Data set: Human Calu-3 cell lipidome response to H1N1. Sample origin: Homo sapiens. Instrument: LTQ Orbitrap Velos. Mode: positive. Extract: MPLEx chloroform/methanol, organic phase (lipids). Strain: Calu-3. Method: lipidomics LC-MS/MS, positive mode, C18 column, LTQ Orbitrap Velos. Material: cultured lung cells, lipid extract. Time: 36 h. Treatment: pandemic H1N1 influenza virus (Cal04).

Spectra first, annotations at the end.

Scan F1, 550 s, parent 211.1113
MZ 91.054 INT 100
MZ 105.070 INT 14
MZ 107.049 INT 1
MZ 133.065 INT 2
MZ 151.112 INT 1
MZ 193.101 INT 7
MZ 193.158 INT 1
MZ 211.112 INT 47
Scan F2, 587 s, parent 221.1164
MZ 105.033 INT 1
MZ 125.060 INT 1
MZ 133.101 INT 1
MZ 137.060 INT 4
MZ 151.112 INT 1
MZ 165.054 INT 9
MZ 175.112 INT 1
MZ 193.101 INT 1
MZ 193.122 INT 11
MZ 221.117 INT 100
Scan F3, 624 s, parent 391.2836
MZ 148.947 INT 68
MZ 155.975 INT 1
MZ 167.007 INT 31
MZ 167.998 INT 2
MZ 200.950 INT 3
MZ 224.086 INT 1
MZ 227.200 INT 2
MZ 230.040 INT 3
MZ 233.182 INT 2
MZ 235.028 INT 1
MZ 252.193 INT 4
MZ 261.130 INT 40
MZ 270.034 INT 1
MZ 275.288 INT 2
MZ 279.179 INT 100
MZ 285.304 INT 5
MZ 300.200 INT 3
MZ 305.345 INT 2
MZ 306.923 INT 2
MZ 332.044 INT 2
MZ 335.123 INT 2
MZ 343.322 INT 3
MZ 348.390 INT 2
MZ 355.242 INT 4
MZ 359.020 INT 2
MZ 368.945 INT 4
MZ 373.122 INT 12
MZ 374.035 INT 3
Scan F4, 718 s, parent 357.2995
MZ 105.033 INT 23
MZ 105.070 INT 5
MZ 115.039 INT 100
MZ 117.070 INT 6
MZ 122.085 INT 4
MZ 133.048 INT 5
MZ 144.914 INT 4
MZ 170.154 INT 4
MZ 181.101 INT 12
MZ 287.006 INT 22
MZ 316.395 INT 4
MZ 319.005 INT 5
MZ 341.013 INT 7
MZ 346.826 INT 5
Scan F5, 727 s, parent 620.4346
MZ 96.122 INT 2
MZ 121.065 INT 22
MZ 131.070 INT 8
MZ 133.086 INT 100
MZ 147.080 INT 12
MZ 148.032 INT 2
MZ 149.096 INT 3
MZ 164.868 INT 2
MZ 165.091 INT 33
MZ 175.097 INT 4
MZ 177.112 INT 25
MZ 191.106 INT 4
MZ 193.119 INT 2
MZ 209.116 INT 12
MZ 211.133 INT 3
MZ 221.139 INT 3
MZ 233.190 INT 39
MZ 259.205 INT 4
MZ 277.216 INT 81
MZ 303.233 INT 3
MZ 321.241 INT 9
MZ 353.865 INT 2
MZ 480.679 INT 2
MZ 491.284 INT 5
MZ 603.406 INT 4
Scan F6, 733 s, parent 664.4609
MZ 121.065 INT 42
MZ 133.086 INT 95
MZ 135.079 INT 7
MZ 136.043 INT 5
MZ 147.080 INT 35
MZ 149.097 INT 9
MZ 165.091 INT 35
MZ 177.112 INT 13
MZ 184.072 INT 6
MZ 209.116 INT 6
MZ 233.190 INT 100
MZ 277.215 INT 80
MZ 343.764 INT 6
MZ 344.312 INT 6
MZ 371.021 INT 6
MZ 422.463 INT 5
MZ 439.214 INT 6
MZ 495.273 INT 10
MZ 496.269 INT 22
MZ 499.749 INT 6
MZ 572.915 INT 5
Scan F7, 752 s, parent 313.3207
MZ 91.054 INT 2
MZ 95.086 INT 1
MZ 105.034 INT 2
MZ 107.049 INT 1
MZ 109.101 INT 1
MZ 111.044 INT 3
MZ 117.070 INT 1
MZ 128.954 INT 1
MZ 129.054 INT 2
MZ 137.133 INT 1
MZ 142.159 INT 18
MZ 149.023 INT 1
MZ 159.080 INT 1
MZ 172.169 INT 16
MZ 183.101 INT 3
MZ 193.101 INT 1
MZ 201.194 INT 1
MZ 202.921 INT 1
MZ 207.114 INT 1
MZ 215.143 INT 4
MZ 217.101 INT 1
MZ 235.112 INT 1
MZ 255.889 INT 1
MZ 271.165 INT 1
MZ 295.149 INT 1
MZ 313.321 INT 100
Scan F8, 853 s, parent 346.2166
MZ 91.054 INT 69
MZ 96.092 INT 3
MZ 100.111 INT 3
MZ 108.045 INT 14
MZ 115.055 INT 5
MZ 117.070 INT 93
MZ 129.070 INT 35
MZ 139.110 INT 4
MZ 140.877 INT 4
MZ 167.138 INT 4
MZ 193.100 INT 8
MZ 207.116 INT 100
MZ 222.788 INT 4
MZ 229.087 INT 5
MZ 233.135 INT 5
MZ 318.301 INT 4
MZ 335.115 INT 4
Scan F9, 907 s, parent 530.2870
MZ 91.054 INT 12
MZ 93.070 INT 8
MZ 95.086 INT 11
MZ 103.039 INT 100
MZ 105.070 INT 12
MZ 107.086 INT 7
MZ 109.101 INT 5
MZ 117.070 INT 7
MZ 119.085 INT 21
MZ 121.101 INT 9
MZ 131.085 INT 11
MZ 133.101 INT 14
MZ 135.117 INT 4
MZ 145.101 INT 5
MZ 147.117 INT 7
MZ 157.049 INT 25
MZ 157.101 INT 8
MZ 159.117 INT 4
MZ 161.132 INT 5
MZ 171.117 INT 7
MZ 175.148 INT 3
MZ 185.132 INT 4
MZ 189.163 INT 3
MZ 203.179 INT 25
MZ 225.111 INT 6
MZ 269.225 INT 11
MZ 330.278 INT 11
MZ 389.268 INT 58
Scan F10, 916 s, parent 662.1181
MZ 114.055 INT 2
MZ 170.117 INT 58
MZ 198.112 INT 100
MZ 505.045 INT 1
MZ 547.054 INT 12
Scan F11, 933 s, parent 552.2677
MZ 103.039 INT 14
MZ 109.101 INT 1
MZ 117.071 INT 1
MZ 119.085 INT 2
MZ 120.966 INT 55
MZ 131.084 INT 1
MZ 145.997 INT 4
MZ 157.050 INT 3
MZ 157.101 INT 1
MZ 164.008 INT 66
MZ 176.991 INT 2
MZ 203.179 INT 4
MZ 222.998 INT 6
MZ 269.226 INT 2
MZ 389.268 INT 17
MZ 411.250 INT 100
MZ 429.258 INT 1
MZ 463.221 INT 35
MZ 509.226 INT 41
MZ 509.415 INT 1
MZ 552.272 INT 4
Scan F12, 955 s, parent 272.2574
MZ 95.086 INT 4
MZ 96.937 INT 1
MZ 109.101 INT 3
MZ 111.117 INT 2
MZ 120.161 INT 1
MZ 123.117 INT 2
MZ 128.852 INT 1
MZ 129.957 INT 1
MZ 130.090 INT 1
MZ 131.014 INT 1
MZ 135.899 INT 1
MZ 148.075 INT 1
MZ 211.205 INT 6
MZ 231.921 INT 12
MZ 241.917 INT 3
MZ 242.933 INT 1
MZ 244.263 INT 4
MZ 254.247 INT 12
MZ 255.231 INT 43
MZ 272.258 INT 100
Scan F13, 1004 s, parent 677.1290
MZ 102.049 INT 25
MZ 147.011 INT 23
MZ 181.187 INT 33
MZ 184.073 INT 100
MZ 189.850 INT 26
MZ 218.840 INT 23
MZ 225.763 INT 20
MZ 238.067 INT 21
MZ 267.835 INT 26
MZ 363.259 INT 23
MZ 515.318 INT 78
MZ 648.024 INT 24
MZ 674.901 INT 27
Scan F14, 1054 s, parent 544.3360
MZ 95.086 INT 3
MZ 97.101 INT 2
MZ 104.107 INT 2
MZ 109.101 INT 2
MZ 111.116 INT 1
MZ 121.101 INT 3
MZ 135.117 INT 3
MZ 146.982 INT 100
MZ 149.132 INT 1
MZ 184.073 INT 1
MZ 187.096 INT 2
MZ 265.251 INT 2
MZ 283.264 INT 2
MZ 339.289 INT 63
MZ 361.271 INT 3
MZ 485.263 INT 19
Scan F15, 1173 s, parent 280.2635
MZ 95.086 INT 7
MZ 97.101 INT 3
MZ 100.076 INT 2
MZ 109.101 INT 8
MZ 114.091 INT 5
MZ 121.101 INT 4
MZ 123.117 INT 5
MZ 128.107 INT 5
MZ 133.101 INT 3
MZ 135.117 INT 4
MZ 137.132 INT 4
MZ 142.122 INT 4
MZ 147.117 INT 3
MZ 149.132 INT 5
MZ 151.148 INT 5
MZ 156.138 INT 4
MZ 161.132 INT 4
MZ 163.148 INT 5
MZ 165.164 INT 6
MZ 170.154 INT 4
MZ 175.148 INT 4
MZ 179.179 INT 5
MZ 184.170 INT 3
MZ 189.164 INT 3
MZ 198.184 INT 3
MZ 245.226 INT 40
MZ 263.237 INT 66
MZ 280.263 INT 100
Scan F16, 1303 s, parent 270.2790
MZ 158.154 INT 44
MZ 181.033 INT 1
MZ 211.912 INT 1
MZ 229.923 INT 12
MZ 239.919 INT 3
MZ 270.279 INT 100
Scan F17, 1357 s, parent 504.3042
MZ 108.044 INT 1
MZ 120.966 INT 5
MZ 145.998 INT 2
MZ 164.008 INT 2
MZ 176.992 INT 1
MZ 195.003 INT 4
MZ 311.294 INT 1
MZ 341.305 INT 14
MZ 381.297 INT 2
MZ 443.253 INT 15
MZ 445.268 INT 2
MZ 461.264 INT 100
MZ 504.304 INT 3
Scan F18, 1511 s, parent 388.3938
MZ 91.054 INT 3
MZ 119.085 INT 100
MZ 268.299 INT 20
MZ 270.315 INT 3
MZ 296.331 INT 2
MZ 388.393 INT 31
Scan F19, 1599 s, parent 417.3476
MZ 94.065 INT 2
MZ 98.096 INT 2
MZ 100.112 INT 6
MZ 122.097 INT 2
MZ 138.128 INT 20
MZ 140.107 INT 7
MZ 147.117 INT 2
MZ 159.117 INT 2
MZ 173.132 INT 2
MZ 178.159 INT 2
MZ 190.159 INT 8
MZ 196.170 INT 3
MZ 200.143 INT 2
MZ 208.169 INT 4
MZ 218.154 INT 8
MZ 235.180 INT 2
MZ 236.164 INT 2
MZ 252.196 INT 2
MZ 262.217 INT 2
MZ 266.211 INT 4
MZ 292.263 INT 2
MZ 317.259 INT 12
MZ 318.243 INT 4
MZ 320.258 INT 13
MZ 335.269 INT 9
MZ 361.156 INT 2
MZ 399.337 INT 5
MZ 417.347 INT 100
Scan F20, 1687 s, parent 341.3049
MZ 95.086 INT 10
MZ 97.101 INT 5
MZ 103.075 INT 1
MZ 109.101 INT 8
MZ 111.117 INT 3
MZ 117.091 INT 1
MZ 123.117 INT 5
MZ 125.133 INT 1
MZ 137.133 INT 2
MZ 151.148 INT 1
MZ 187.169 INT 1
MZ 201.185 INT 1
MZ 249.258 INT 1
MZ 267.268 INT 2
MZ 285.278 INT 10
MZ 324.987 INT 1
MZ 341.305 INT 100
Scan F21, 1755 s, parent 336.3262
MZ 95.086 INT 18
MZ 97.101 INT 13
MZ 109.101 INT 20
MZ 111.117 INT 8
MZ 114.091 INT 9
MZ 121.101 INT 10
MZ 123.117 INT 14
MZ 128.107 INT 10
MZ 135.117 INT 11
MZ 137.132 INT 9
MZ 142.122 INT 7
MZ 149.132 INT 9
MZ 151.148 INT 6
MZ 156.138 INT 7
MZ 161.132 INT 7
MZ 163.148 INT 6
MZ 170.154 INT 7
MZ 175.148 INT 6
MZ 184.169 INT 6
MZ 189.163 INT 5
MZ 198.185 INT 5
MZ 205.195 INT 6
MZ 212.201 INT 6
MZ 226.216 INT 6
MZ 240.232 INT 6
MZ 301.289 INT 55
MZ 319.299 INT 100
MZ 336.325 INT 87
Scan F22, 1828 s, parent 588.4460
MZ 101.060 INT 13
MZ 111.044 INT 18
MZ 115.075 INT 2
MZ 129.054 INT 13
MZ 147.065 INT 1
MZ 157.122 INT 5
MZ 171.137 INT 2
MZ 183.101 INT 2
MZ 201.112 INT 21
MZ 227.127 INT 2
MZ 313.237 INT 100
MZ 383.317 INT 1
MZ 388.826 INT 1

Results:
F1 (211.1113): Ion C15H15O+, likely [M+H]+ of C15H14O; structure open. Class: Linear 1,3-diarylpropanoids. Confidence 0.99.
Annotated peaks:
  m/z 91.054 C7H7+
  m/z 105.070 C8H9+
  m/z 193.101 C15H13+
  m/z 211.112 precursor
F2 (221.1164): Ion C13H17O3+, likely [M+H]+ of C13H16O3; structure open.
Structure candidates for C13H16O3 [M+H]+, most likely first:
  8-methoxy-2,2-dimethyl-3,4-dihydrochromene-6-carbaldehyde, COc1cc(C=O)cc2c1OC(C)(C)CC2 20%
  7-methoxy-2,2-dimethyl-3,4-dihydrochromene-6-carbaldehyde, COc1cc2c(cc1C=O)CCC(C)(C)O2 4%
  2-hydroxy-4-methoxy-5-(2-methylbut-3-en-2-yl)benzaldehyde, C=CC(C)(C)c1cc(C=O)c(O)cc1OC 3%
  not listed 73%
Annotated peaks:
  m/z 105.033 C7H5O+
  m/z 125.060 C7H9O2+
  m/z 133.101 C10H13+
  m/z 137.060 C8H9O2+
  m/z 151.112 C10H15O+
  m/z 165.054 C9H9O3+
  m/z 175.112 C12H15O+
  m/z 193.122 C12H17O2+
  m/z 221.117 precursor
F3 (391.2836): Not annotated.
F4 (357.2995): Ion C21H41O4+, likely [M+H]+ of C21H40O4; structure open. Class: Fatty Acyls.
Annotated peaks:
  m/z 105.033 C7H5O+
  m/z 105.070 C8H9+
  m/z 115.039 C5H7O3+
  m/z 117.070 C9H9+
F5 (620.4346): Ion C32H62NO10+, likely [M+NH4]+ of C32H58O10; structure open. Class: Benzene and substituted derivatives.
Structure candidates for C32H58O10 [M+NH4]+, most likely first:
  Igepal CA, CC(C)(C)CC(C)(C)c1ccc(OCCOCCOCCOCCOCCOCCOCCOCCOCCO)cc1 44%
  CCCCCCCCc1ccc(OCCOCCOCCOCCOCCOCCOCCOCCOCCO)cc1 14%
  not listed 42%
Annotated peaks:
  m/z 121.065 C8H9O+
  m/z 131.070 C6H11O3+
  m/z 133.086 C6H13O3+
  m/z 147.080 C10H11O+
  m/z 165.091 C10H13O2+
  m/z 177.112 C8H17O4+
  m/z 209.116 C12H17O3+
  m/z 233.190 C16H25O+
  m/z 259.205 C18H27O+
  m/z 277.216 C18H29O2+
  m/z 321.241 C20H33O3+
  m/z 491.284 C24H43O10+
F6 (664.4609): Ion C34H66NO11+, likely [M+NH4]+ of C34H62O11; structure open. Confidence 0.93.
Structure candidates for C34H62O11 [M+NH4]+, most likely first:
  Oxtoxynol-10, CC(C)(C)CC(C)(C)c1ccc(OCCOCCOCCOCCOCCOCCOCCOCCOCCOCCO)cc1 47%
  CCCCCCCCc1ccc(OCCOCCOCCOCCOCCOCCOCCOCCOCCOCCO)cc1 9%
  CCCCCC(C)(C)c1ccc(OCCOCCOCCOCCOCCOCCOCCOCCOCCOCCO)cc1 3%
  not listed 41%
Annotated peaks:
  m/z 121.065 C8H9O+
  m/z 133.086 C6H13O3+
  m/z 147.080 C10H11O+
  m/z 149.097 C10H13O+
  m/z 165.091 C10H13O2+
  m/z 177.112 C8H17O4+
  m/z 233.190 C16H25O+
  m/z 277.215 C18H29O2+
F7 (313.3207): Ion C19H41N2O+, likely [M+H]+ of C19H40N2O; structure open. Class: Carboxylic acids and derivatives. Confidence 0.92.
Structure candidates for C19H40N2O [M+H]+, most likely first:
  CCCCCCCCNCCC(=O)NCCCCCCCC (in silico) 10%
  not listed 90%
Annotated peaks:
  m/z 91.054 C7H7+
  m/z 142.159 C9H20N+
  m/z 172.169 C10H22NO+
  m/z 313.321 precursor
F8 (346.2166): Ion formula probably C24H28NO+.
Annotated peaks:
  m/z 91.054 C7H7+
  m/z 108.045 C6H6NO+
  m/z 115.055 C9H7+
  m/z 117.070 C9H9+
  m/z 129.070 C10H9+
  m/z 193.100 C15H13+
  m/z 207.116 C16H15+
F9 (530.2870): Ion C26H45NO8P+, likely [M+H]+ of C26H44NO8P; structure open. Class: Glycerophospholipids. Confidence 0.98.
Structure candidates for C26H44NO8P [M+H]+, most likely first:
  CCCCCC=CCC=CCC=CCC=CCCCC(=O)OCC(COP(=O)(O)OCCN)OC=O (in silico) 7%
  CCCCCC=CCC=CCC=CCC=CCCCC(=O)OC(COC=O)COP(=O)(O)OCCN (in silico) 6%
  not listed 87%
Annotated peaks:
  m/z 91.054 C7H7+
  m/z 93.070 C7H9+
  m/z 95.086 C7H11+
  m/z 103.039 C4H7O3+
  m/z 105.070 C8H9+
  m/z 107.086 C8H11+
  m/z 109.101 C8H13+
  m/z 117.070 C9H9+
  m/z 119.085 C9H11+
  m/z 121.101 C9H13+
  m/z 131.085 C10H11+
  m/z 133.101 C10H13+
  m/z 135.117 C10H15+
  m/z 145.101 C11H13+
  m/z 147.117 C11H15+
  m/z 157.049 C7H9O4+
  m/z 157.101 C12H13+
  m/z 161.132 C12H17+
  m/z 171.117 C13H15+
  m/z 185.132 C14H17+
  m/z 203.179 C15H23+
  m/z 225.111 C12H17O4+
  m/z 269.225 C20H29+
  m/z 330.278 C22H36NO+
  m/z 389.268 C24H37O4+
F10 (662.1181): Formula only (level 4): C18H32NO23P, [M+H]+.
Annotated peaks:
  m/z 170.117 C9H16NO2+
  m/z 198.112 C10H16NO3+
  m/z 547.054 C13H24O21P+
F11 (552.2677): Ion C26H44NNaO8P+, likely [M+Na]+ of C26H44NO8P; structure open. Confidence 0.98.
Structure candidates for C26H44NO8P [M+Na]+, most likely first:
  CCCCCC=CCC=CCC=CCC=CCCCC(=O)OC(COC=O)COP(=O)(O)OCCN (in silico) 14%
  CCCCCC=CCC=CCC=CCC=CCCCC(=O)OCC(COP(=O)(O)OCCN)OC=O (in silico) 6%
  not listed 80%
Annotated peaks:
  m/z 103.039 C4H7O3+
  m/z 164.008 C2H8NNaO4P+
  m/z 222.998 C4H9NaO7P+
  m/z 389.268 C24H37O4+
  m/z 411.250 C24H36NaO4+
  m/z 463.221 C23H37NaO6P+
  m/z 509.226 C24H39NaO8P+
  m/z 552.272 precursor
F12 (272.2574): Ion C16H34NO2+, likely [M+H]+ of C16H33NO2; structure open. Class: Organonitrogen compounds.
Structure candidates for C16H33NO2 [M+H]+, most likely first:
  Myristoyl Ethanolamide, CCCCCCCCCCCCCC(=O)NCCO 17%
  not listed 83%
Annotated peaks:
  m/z 95.086 C7H11+
  m/z 109.101 C8H13+
  m/z 111.117 C8H15+
  m/z 123.117 C9H15+
  m/z 211.205 C14H27O+
  m/z 244.263 C15H34NO+
  m/z 254.247 C16H32NO+
  m/z 255.231 C16H31O2+
  m/z 272.258 precursor
F13 (677.1290): Unassigned.
F14 (544.3360): The ion is C26H52NNaO7P+. Class: Glycerophospholipids.
Annotated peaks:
  m/z 146.982 C2H5NaO4P+
  m/z 339.289 C21H39O3+
  m/z 485.263 C23H43NaO7P+
F15 (280.2635): The ion is C18H34NO+. Class: Fatty Acyls.
Annotated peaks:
  m/z 95.086 C7H11+
  m/z 97.101 C7H13+
  m/z 109.101 C8H13+
  m/z 114.091 C6H12NO+
  m/z 121.101 C9H13+
  m/z 123.117 C9H15+
  m/z 128.107 C7H14NO+
  m/z 133.101 C10H13+
  m/z 135.117 C10H15+
  m/z 137.132 C10H17+
  m/z 142.122 C8H16NO+
  m/z 147.117 C11H15+
  m/z 149.132 C11H17+
  m/z 151.148 C11H19+
  m/z 156.138 C9H18NO+
  m/z 163.148 C12H19+
  m/z 165.164 C12H21+
  m/z 170.154 C10H20NO+
  m/z 179.179 C13H23+
  m/z 184.170 C11H22NO+
  m/z 198.184 C12H24NO+
  m/z 245.226 C18H29+
  m/z 263.237 C18H31O+
  m/z 280.263 precursor
F16 (270.2790): The ion is C17H36NO+. Confidence 0.99.
Annotated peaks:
  m/z 158.154 C9H20NO+
  m/z 270.279 precursor
F17 (504.3042): C23H48NO7P, seen as [M+Na]+: LPE 18:0.
Annotated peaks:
  m/z 145.998 C2H6NNaO3P+
  m/z 164.008 C2H8NNaO4P+
  m/z 176.992 C3H7NaO5P+
  m/z 195.003 C3H9NaO6P+
  m/z 341.305 C21H41O3+
  m/z 381.297 C21H42NaO4+
  m/z 443.253 C21H41NaO6P+
  m/z 445.268 C21H43NaO6P+
  m/z 461.264 C21H43NaO7P+
  m/z 504.304 precursor
F18 (388.3938): The ion is C27H50N+.
Annotated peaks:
  m/z 119.085 C9H11+
  m/z 268.299 C18H38N+
  m/z 388.393 precursor
F19 (417.3476): Ion formula probably C26H45N2O2+. Confidence 0.69.
Annotated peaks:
  m/z 94.065 C6H8N+
  m/z 98.096 C6H12N+
  m/z 100.112 C6H14N+
  m/z 122.097 C8H12N+
  m/z 138.128 C9H16N+
  m/z 140.107 C8H14NO+
  m/z 147.117 C11H15+
  m/z 159.117 C12H15+
  m/z 173.132 C13H17+
  m/z 178.159 C12H20N+
  m/z 190.159 C13H20N+
  m/z 196.170 C12H22NO+
  m/z 200.143 C14H18N+
  m/z 208.169 C13H22NO+
  m/z 218.154 C14H20NO+
  m/z 235.180 C14H23N2O+
  m/z 236.164 C14H22NO2+
  m/z 252.196 C15H26NO2+
  m/z 262.217 C17H28NO+
  m/z 266.211 C16H28NO2+
  m/z 292.263 C19H34NO+
  m/z 317.259 C20H33N2O+
  m/z 318.243 C20H32NO2+
  m/z 320.258 C20H34NO2+
  m/z 335.269 C20H35N2O2+
  m/z 399.337 C26H43N2O+
  m/z 417.347 precursor
F20 (341.3049): The ion is C21H41O3+. Class: Glycerolipids.
Annotated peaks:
  m/z 95.086 C7H11+
  m/z 97.101 C7H13+
  m/z 103.075 C5H11O2+
  m/z 109.101 C8H13+
  m/z 111.117 C8H15+
  m/z 117.091 C6H13O2+
  m/z 123.117 C9H15+
  m/z 125.133 C9H17+
  m/z 137.133 C10H17+
  m/z 151.148 C11H19+
  m/z 187.169 C11H23O2+
  m/z 201.185 C12H25O2+
  m/z 249.258 C18H33+
  m/z 267.268 C18H35O+
  m/z 285.278 C18H37O2+
  m/z 341.305 precursor
F21 (336.3262): The ion is C22H42NO+. Confidence 0.99.
Annotated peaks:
  m/z 95.086 C7H11+
  m/z 97.101 C7H13+
  m/z 109.101 C8H13+
  m/z 111.117 C8H15+
  m/z 114.091 C6H12NO+
  m/z 121.101 C9H13+
  m/z 123.117 C9H15+
  m/z 128.107 C7H14NO+
  m/z 135.117 C10H15+
  m/z 137.132 C10H17+
  m/z 142.122 C8H16NO+
  m/z 149.132 C11H17+
  m/z 151.148 C11H19+
  m/z 156.138 C9H18NO+
  m/z 161.132 C12H17+
  m/z 163.148 C12H19+
  m/z 170.154 C10H20NO+
  m/z 175.148 C13H19+
  m/z 184.169 C11H22NO+
  m/z 198.185 C12H24NO+
  m/z 205.195 C15H25+
  m/z 212.201 C13H26NO+
  m/z 226.216 C14H28NO+
  m/z 240.232 C15H30NO+
  m/z 301.289 C22H37+
  m/z 319.299 C22H39O+
  m/z 336.325 precursor
F22 (588.4460): Ion C32H62NO8+, likely [M+NH4]+ of C32H58O8; structure open.
Annotated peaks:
  m/z 101.060 C5H9O2+
  m/z 111.044 C6H7O2+
  m/z 129.054 C6H9O3+
  m/z 157.122 C9H17O2+
  m/z 201.112 C10H17O4+
  m/z 313.237 C18H33O4+
